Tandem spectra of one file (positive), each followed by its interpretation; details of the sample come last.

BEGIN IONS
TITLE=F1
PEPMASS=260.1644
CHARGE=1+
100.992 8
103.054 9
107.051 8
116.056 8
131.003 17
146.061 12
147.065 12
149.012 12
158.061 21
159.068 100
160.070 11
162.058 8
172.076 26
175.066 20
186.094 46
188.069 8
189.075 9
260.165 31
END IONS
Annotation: C16H22NO2+; most likely C16H21NO2 as [M+H]+. No structure assigned. Class: Quinolines and derivatives. (p = 0.92). Observed at 5.5 min.
Structure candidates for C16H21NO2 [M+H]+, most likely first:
  2-(7-hydroxyheptyl)-1H-quinolin-4-one, O=c1cc(CCCCCCCO)[nH]c2ccccc12 0.11
  none of these 0.89
Assigned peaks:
  103.054 = C8H7+
  146.061 = C9H8NO+
  158.061 = C10H8NO+
  172.076 = C11H10NO+ loss of C5H12O
  260.165 = precursor

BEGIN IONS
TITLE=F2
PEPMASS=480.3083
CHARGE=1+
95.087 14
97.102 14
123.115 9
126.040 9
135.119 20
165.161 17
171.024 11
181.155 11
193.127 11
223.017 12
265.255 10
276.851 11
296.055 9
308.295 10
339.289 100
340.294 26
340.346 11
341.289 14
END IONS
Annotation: lysophosphatidylethanolamine; LPE 18:1; C23H46NO7P; [M+H]+. Observed at 6.7 min.
Assigned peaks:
  95.087 = C7H11+
  97.102 = C7H13+
  308.295 = C20H38NO+
  339.289 = C21H39O3+

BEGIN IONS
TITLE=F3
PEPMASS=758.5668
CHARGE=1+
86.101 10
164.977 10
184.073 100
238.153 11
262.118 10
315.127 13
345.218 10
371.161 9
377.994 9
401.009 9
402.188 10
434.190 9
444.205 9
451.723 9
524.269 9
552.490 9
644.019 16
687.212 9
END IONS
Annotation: Lipid: PC 34:2 (C42H80NO8P, [M+H]+). Observed at 6.8 min.
Assigned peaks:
  184.073 = C5H15NO4P+
  262.118 = C11H21NO4P+
  345.218 = C18H34O4P+

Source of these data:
Source given for the study: Homo sapiens
Mass spectrometer: maXis
Preparation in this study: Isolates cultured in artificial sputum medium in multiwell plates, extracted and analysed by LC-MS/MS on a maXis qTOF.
Medium: artificial sputum medium
Material: culture
Data set: CF Strains ASM Media
MassIVE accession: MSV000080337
